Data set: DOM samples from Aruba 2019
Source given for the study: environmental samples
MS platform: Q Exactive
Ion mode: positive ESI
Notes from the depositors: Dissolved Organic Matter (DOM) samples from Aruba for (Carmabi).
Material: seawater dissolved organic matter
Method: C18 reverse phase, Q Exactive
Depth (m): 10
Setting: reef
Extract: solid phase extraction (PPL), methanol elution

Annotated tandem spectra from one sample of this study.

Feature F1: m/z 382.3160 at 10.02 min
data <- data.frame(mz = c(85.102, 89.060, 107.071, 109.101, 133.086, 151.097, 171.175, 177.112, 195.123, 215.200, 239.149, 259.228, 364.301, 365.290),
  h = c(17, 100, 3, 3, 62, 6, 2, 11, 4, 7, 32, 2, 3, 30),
  annotation = c("C6H13+", "C4H9O2+", NA, NA, "C6H13O3+", "C6H15O4+", NA, "C8H17O4+", NA, NA, "C10H23O6+", NA, NA, "C19H41O6+ (NH3 lost)"))
Call: C19H44NO6+; most likely C19H40O6 as [M+NH4]+. No structure assigned. Likely class: Organooxygen compounds.
Candidates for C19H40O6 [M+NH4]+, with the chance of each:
  3,6,9,12,15-Pentaoxatetracosan-1-ol, CCCCCCCCCOCCOCCOCCOCCOCCO (30%)
  CC(C)CCCCCCOCCOCCOCCOCCOCCO (5%)
  CCCCCC(C)CCOCCOCCOCCOCCOCCO (3%)
  not listed (62%)

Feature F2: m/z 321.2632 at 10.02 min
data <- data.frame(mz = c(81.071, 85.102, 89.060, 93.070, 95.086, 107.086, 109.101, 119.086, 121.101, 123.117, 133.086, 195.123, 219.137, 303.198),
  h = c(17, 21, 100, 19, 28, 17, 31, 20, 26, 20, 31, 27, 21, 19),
  annotation = c("C6H9+", "C6H13+", NA, "C7H9+", "C7H11+", "C8H11+", "C8H13+", "C9H11+", "C9H13+", "C9H15+", NA, "C8H19O5+", NA, NA))
Call: C17H37O5+; most likely C17H36O5 as [M+H]+. No structure assigned. Likely class: Organooxygen compounds.
Candidates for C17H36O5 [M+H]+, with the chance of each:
  2-[2-[2-(2-nonoxyethoxy)ethoxy]ethoxy]ethanol, CCCCCCCCCOCCOCCOCCOCCO (19%)
  not listed (81%)

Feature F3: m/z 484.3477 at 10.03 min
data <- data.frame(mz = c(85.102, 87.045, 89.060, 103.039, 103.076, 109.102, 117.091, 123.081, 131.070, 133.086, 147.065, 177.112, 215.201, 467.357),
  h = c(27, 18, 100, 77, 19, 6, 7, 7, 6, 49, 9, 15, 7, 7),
  annotation = c("C6H13+", "C4H7O2+", "C4H9O2+", "C4H7O3+", "C5H11O2+", "C8H13+", "C6H13O2+", "C8H11O+", "C6H11O3+", "C6H13O3+", "C6H11O4+", "C8H17O4+", "C13H27O2+", NA))
Call: C23H50NO9+; most likely C23H46O9 as [M+NH4]+. No structure assigned.
Candidates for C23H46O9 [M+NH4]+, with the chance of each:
  CCCCCCCCCOCCOCCOCCOCCOCCOCCOCC(=O)O (in silico) (18%)
  not listed (82%)

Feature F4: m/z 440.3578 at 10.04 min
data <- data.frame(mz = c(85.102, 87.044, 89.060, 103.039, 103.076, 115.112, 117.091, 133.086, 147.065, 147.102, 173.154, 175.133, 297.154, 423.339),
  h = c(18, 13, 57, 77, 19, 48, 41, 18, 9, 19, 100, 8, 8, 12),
  annotation = c("C6H13+", "C4H7O2+", "C4H9O2+", "C4H7O3+", "C5H11O2+", "C7H15O+", "C6H13O2+", "C6H13O3+", "C6H11O4+", "C7H15O3+", "C10H21O2+", "C9H19O3+", NA, NA))
Call: C22H50NO7+; most likely C22H46O7 as [M+NH4]+. No structure assigned. Likely class: Organooxygen compounds.

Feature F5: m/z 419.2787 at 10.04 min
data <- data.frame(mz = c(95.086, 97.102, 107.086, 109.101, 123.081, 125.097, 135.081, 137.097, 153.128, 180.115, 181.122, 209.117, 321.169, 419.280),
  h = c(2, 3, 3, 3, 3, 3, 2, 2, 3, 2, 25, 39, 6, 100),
  annotation = c("C7H11+", "C7H13+", "C8H11+", "C8H13+", "C8H11O+", "C8H13O+", "C9H11O+", "C9H13O+", "C10H17O+", NA, "C11H17O2+", "C12H17O3+", NA, "precursor"))
Call: Composition C25H39O5+; not identified further. Likely class: Prenol lipids.
